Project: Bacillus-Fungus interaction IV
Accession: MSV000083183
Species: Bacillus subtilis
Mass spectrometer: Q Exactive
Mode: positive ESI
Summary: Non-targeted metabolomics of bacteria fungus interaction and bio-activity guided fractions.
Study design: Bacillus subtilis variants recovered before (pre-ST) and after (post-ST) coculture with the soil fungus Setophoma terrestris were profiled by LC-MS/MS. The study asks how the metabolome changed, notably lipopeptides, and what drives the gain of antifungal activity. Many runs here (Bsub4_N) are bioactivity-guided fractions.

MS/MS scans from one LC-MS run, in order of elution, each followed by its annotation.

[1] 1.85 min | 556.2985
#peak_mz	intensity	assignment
84.081	10	C5H10N+
86.096	9	C5H12N+
129.103	6	C6H13N2O+
136.076	6	C8H10NO+
148.060	7	C5H10NO4+
153.102	6	C8H13N2O+
171.113	7	C8H15N2O2+
181.098	7	C9H13N2O2+
183.150	10	C10H19N2O+
199.107	13	C9H15N2O3+
204.841	5
211.145	20	C11H19N2O2+
244.130	9	C10H18N3O4+
245.113	100	C10H17N2O5+
274.255	7
312.192	12	C15H26N3O4+
323.313	5
346.161	12	C14H24N3O7+
348.863	5
443.209	6
446.865	7
482.168	7
524.838	7
538.293	7
556.297	40	C25H42N5O9+ (precursor)
Assignment: C25H42N5O9+; most likely C25H41N5O9 as [M+H]+. No structure assigned. (p = 0.93)

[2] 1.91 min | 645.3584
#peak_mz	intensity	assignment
86.097	100	C5H12N+
87.055	46	C3H7N2O+
133.061	31	C4H9N2O3+
153.066	11	C7H9N2O2+
157.134	74	C8H17N2O+
170.093	14	C7H12N3O2+
171.077	23	C7H11N2O3+
185.129	59	C9H17N2O2+
187.144	34	C9H19N2O2+
188.104	20	C7H14N3O3+
197.129	11	C10H17N2O2+
198.088	80	C8H12N3O3+
215.115	10	C8H15N4O3+
215.139	19	C10H19N2O3+
216.098	61	C8H14N3O4+
225.197	29	C13H25N2O+
228.135	12	C10H18N3O3+
246.145	14	C10H20N3O4+
253.191	18	C14H25N2O2+
268.166	10	C13H22N3O3+
283.178	16
284.162	11
294.145	10
299.171	28
311.172	33
312.156	11
329.184	19	C15H21N8O+
355.199	12
382.209	54
383.193	11
400.219	55
450.271	11
485.309	21
495.293	35
496.277	10	C23H38N5O7+
513.299	17	C18H41N8O9+
Assignment: C27H49N8O10+; most likely C27H48N8O10 as [M+H]+. No structure assigned. Likely class: Carboxylic acids and derivatives. (p = 0.90)

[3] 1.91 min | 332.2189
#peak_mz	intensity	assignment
84.045	5	C4H6NO+
86.097	11	C5H12N+
101.071	14	C4H9N2O+
128.107	7	C7H14NO+
129.102	6	C6H13N2O+
143.118	11	C7H15N2O+
144.066	8	C6H10NO3+
149.060	7	C9H9O2+
162.076	12	C6H12NO4+
173.129	100	C8H17N2O2+
187.144	9	C9H19N2O2+
201.124	25	C9H17N2O3+
Assignment: C15H30N3O5+; most likely C15H29N3O5 as [M+H]+. No structure assigned. (p = 0.98).
Structure candidates for C15H29N3O5 [M+H]+, most likely first: Thr-Val-Ile, CCC(C)C(NC(=O)C(NC(=O)C(N)C(C)O)C(C)C)C(=O)O: 0.13 | Thr-Val-Leu, CC(C)CC(NC(=O)C(NC(=O)C(N)C(C)O)C(C)C)C(=O)O: 0.11 | something else: 0.76

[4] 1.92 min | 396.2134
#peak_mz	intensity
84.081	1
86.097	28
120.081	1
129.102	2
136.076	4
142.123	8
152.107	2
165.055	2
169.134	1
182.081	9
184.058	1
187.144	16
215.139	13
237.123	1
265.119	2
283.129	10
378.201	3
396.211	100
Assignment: Not annotated.

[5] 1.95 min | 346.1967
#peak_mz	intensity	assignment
86.097	72	C5H12N+
88.039	5	C3H6NO2+
118.086	4	C5H12NO2+
127.087	10	C6H11N2O+
132.102	16	C6H14NO2+
141.102	4	C7H13N2O+
142.086	10	C7H12NO2+
169.097	18	C8H13N2O2+
183.113	8	C9H15N2O2+
186.124	3
187.108	100	C8H15N2O3+
201.124	29	C9H17N2O3+
212.092	3
215.103	34	C9H15N2O4+
229.119	19	C10H17N2O4+
233.114	11	C9H17N2O5+
247.129	12	C10H19N2O5+
Assignment: C15H28N3O6+; most likely C15H27N3O6 as [M+H]+. No structure assigned. Likely class: Polypeptides. (p = 1.00).
Structure candidates for C15H27N3O6 [M+H]+, most likely first: Val-Asp-Ile, CCC(C)C(NC(=O)C(CC(=O)O)NC(=O)C(N)C(C)C)C(=O)O: 0.06 | Asp-Val-Ile, CCC(C)C(NC(=O)C(NC(=O)C(N)CC(=O)O)C(C)C)C(=O)O: 0.04 | Leu-Asp-Val, CC(C)CC(N)C(=O)NC(CC(=O)O)C(=O)NC(C(=O)O)C(C)C: 0.04 | Val-Asp-Leu, CC(C)CC(NC(=O)C(CC(=O)O)NC(=O)C(N)C(C)C)C(=O)O: 0.03 | Asp-Val-Leu, CC(C)CC(NC(=O)C(NC(=O)C(N)CC(=O)O)C(C)C)C(=O)O: 0.03 | something else: 0.80

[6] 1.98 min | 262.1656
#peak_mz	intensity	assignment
84.081	5	C5H10N+
86.097	4	C5H12N+
112.076	100	C6H10NO+
120.081	8	C8H10N+
129.102	3
130.087	7	C6H12NO2+
202.144	11	C10H20NO3+
226.144	4	C12H20NO3+
244.155	11	C12H22NO4+
262.166	11	C12H24NO5+ (precursor)
Assignment: C12H24NO5+; most likely C12H23NO5 as [M+H]+. No structure assigned. (p = 0.92)

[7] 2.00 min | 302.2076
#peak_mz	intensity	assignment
86.097	35	C5H12N+
129.102	4	C6H13N2O+
132.102	25	C6H14NO2+
143.118	100	C7H15N2O+
157.134	20	C8H17N2O+
171.113	58	C8H15N2O2+
185.129	9	C9H17N2O2+
188.071	7
203.139	25	C9H19N2O3+
205.097	5
Assignment: C14H28N3O4+; most likely C14H27N3O4 as [M+H]+. No structure assigned. (p = 1.00).
Structure candidates for C14H27N3O4 [M+H]+, most likely first: Ala-Val-Leu, CC(C)CC(NC(=O)C(NC(=O)C(C)N)C(C)C)C(=O)O: 0.09 | Ala-Val-Ile, CCC(C)C(NC(=O)C(NC(=O)C(C)N)C(C)C)C(=O)O: 0.06 | something else: 0.85

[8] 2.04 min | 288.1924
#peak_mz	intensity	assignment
84.044	5	C4H6NO+
84.081	19	C5H10N+
86.097	100	C5H12N+
87.100	4
102.055	4	C4H8NO2+
110.071	11	C5H8N3+
112.087	9	C5H10N3+
115.087	6	C5H11N2O+
116.071	5	C5H10NO2+
120.065	5	C4H10NO3+
120.081	20	C8H10N+
121.085	3
129.102	100	C6H13N2O+
130.087	3
132.102	36	C6H14NO2+
140.082	4	C6H10N3O+
143.118	21	C7H15N2O+
156.077	4
156.114	5	C7H14N3O+
157.097	43	C7H13N2O2+
158.093	7	C6H12N3O2+
171.112	3
173.129	4
175.119	49
183.149	3
189.123	46	C8H17N2O3+
195.088	5
199.181	4	C11H23N2O+
228.171	7	C11H22N3O2+
229.155	9	C11H21N2O3+
243.171	4
271.176	22
Assignment: C13H26N3O4+; most likely C13H25N3O4 as [M+H]+. No structure assigned. Likely class: Polypeptides. (p = 0.93).
Structure candidates for C13H25N3O4 [M+H]+, most likely first: Val-Gly-Leu, CC(C)CC(NC(=O)CNC(=O)C(N)C(C)C)C(=O)O: 0.22 | Val-Gly-Ile, CCC(C)C(NC(=O)CNC(=O)C(N)C(C)C)C(=O)O: 0.16 | something else: 0.62

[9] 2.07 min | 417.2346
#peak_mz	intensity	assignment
86.097	96	C5H12N+
88.039	5	C3H6NO2+
116.071	4
118.086	16	C5H12NO2+
132.102	17	C6H14NO2+
141.102	7	C7H13N2O+
143.118	28	C7H15N2O+
156.102	6	C8H14NO2+
157.134	9	C8H17N2O+
170.060	6	C11H8NO+
171.113	15	C8H15N2O2+
173.056	3
183.113	7	C9H15N2O2+
185.129	4
187.108	5	C8H15N2O3+
189.123	37	C8H17N2O3+
201.124	100	C9H17N2O3+
203.084	3
215.140	4	C10H19N2O3+
229.119	38	C10H17N2O4+
231.099	3
247.129	22	C10H19N2O5+
286.140	14	C12H20N3O5+
300.155	9	C13H22N3O5+
304.150	4
Assignment: C18H33N4O7+; most likely C18H32N4O7 as [M+H]+. No structure assigned. Likely class: Polypeptides. (p = 0.98)

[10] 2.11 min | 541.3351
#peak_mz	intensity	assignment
86.097	11	C5H12N+
110.071	4
133.061	8	C4H9N2O3+
171.149	19	C9H19N2O+
199.144	19	C10H19N2O2+
213.088	9	C9H13N2O4+
230.114	100	C9H16N3O4+
343.199	10	C15H27N4O5+
Assignment: C25H45N6O7+; most likely C25H44N6O7 as [M+H]+. No structure assigned. (p = 0.99)

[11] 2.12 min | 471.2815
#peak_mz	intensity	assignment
86.097	41	C5H12N+
116.071	6	C5H10NO2+
129.102	3
162.076	8	C6H12NO4+
183.149	4	C10H19N2O+
187.108	10	C8H15N2O3+
188.111	6
199.181	18	C11H23N2O+
211.144	4
227.103	15	C10H15N2O4+
227.176	7	C12H23N2O2+
245.113	100	C10H17N2O5+
259.129	46	C11H19N2O5+
273.164	4
358.198	4
Assignment: C22H39N4O7+; most likely C22H38N4O7 as [M+H]+. No structure assigned. (p = 0.98)

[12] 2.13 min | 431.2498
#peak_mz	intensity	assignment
84.045	4	C4H6NO+
86.097	100	C5H12N+
102.055	6	C4H8NO2+
118.086	6	C5H12NO2+
129.102	3
132.102	10	C6H14NO2+
143.118	19	C7H15N2O+
148.060	9	C5H10NO4+
157.134	36	C8H17N2O+
159.092	4	C10H11N2+
170.060	10	C11H8NO+
171.113	20	C8H15N2O2+
183.113	22	C9H15N2O2+
185.128	16	C9H17N2O2+
185.165	4	C10H21N2O+
187.071	3
197.129	3
201.123	14	C9H17N2O3+
203.140	7	C9H19N2O3+
229.119	34	C10H17N2O4+
243.134	7	C11H19N2O4+
245.113	11	C10H17N2O5+
247.129	9	C10H19N2O5+
261.145	18	C11H21N2O5+
284.198	3
300.156	5	C13H22N3O5+
314.172	4	C14H24N3O5+
Assignment: C19H35N4O7+; most likely C19H34N4O7 as [M+H]+. No structure assigned. (p = 0.91)

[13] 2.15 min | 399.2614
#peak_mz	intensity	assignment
86.097	10	C5H12N+
141.102	22	C7H13N2O+
143.118	12	C7H15N2O+
157.134	6	C8H17N2O+
169.097	30	C8H13N2O2+
169.134	16	C9H17N2O+
183.149	8	C10H19N2O+
197.129	10	C10H17N2O2+
211.144	4
215.139	35	C10H19N2O3+
229.155	100	C11H21N2O3+
231.171	5	C11H23N2O3+
268.166	10	C13H22N3O3+
286.177	5	C13H24N3O4+
328.224	7	C16H30N3O4+
399.261	9	C19H35N4O5+ (precursor)
Assignment: C19H35N4O5+; most likely C19H34N4O5 as [M+H]+. No structure assigned. (p = 0.95)

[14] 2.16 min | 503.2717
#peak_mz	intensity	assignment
84.045	14	C4H6NO+
86.097	51	C5H12N+
102.055	12	C4H8NO2+
129.066	10	C5H9N2O2+
144.066	28	C6H10NO3+
148.060	6	C5H10NO4+
162.076	100	C6H12NO4+
170.118	7	C9H16NO2+
197.129	23	C10H17N2O2+
215.139	100	C10H19N2O3+
225.124	12	C11H17N2O3+
243.134	59	C11H19N2O4+
261.145	85	C11H21N2O5+
296.198	4
324.193	6	C16H26N3O4+
342.202	9	C16H28N3O5+
503.274	3	C22H39N4O9+ (precursor)
Assignment: C22H39N4O9+; most likely C22H38N4O9 as [M+H]+. No structure assigned. Likely class: Polypeptides. (p = 0.98)

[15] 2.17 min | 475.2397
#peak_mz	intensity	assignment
84.045	16	C4H6NO+
86.097	84	C5H12N+
87.100	7
88.040	8	C3H6NO2+
102.055	21	C4H8NO2+
118.086	11	C5H12NO2+
127.087	7	C6H11N2O+
129.066	5	C5H9N2O2+
129.102	25	C6H13N2O+
130.106	7
132.102	17	C6H14NO2+
141.102	13	C7H13N2O+
148.060	6	C5H10NO4+
156.102	9	C8H14NO2+
157.097	6	C7H13N2O2+
162.076	9	C6H12NO4+
183.113	38	C9H15N2O2+
186.123	6	C8H16N3O2+
187.108	36	C8H15N2O3+
187.125	6
187.144	19	C9H19N2O2+
197.129	33	C10H17N2O2+
201.123	100	C9H17N2O3+
211.108	8	C10H15N2O3+
213.088	5
215.105	16	C12H13N3O+•
215.140	22	C10H19N2O3+
225.125	7	C11H17N2O3+
229.119	69	C10H17N2O4+
233.113	7	C9H17N2O5+
233.149	5	C10H21N2O4+
243.134	39	C11H19N2O4+
244.137	6
247.130	14	C10H19N2O5+
261.145	22	C11H21N2O5+
340.150	5	C15H22N3O6+
Assignment: C20H35N4O9+; most likely C20H34N4O9 as [M+H]+. No structure assigned. Likely class: Polypeptides. (p = 0.97)

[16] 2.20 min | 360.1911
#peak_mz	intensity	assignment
84.081	35	C5H10N+
85.084	7
86.097	68	C5H12N+
87.100	12
98.060	16	C5H8NO+
104.053	26
110.071	9	C5H8N3+
116.071	41	C5H10NO2+
120.081	21	C8H10N+
126.055	7	C6H8NO2+
127.087	42	C6H11N2O+
128.090	18
129.102	66	C6H13N2O+
130.106	25
132.102	15	C6H14NO2+
136.076	11	C8H10NO+
143.118	13	C7H15N2O+
155.082	19	C7H11N2O2+
156.085	11
163.076	16	C10H11O2+
171.113	6	C8H15N2O2+
172.116	11
183.150	13	C10H19N2O+
200.139	6	C9H18N3O2+
201.105	11
201.123	8	C9H17N2O3+
201.143	10
211.145	8	C11H19N2O2+
217.134	76	C13H17N2O+
229.155	49	C11H21N2O3+
229.174	6
245.129	27	C14H17N2O2+
247.110	36	C16H13N3+•
263.139	100	C14H19N2O3+
263.168	6
360.194	72	C19H26N3O4+ (precursor)
Assignment: C19H26N3O4+; most likely C19H25N3O4 as [M+H]+. No structure assigned. Likely class: Polypeptides. (p = 0.91).
Structure candidates for C19H25N3O4 [M+H]+, most likely first: Pro-Phe-Pro, O=C(NC(Cc1ccccc1)C(=O)N1CCCC1C(=O)O)C1CCCN1: 0.45 | something else: 0.55

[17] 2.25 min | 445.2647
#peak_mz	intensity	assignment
84.045	4
84.081	3
86.097	100	C5H12N+
102.055	4
120.081	4
132.102	10	C6H14NO2+
136.062	4
143.118	20	C7H15N2O+
144.065	8	C6H10NO3+
157.134	5	C8H17N2O+
162.076	32	C6H12NO4+
171.113	15	C8H15N2O2+
171.149	45	C9H19N2O+
183.113	3
185.129	6	C9H17N2O2+
185.165	14	C10H21N2O+
187.108	13	C8H15N2O3+
199.145	18	C10H19N2O2+
199.180	7	C11H23N2O+
201.123	14	C9H17N2O3+
212.093	4
213.160	6	C11H21N2O2+
215.103	10	C9H15N2O4+
215.140	6	C10H19N2O3+
217.155	3
227.176	5	C12H23N2O2+
229.118	7	C10H17N2O4+
231.171	3
243.134	10	C11H19N2O4+
247.129	19	C10H19N2O5+
275.160	27	C12H23N2O5+
298.138	5
314.171	9	C14H24N3O5+
Assignment: C20H37N4O7+; most likely C20H36N4O7 as [M+H]+. No structure assigned. (p = 0.97)

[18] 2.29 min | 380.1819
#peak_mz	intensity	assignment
88.040	4
118.086	5	C5H12NO2+
120.081	87	C8H10N+
127.087	11	C6H11N2O+
142.086	11	C7H12NO2+
166.087	15	C9H12NO2+
169.097	7	C8H13N2O2+
187.108	100	C8H15N2O3+
191.118	4	C11H15N2O+
215.103	18	C9H15N2O4+
217.098	13	C12H13N2O2+
233.114	9	C9H17N2O5+
235.108	15	C12H15N2O3+
263.103	14	C13H15N2O4+
Assignment: Composition C18H26N3O6+; not identified further. Likely class: Polypeptides. (p = 1.00)
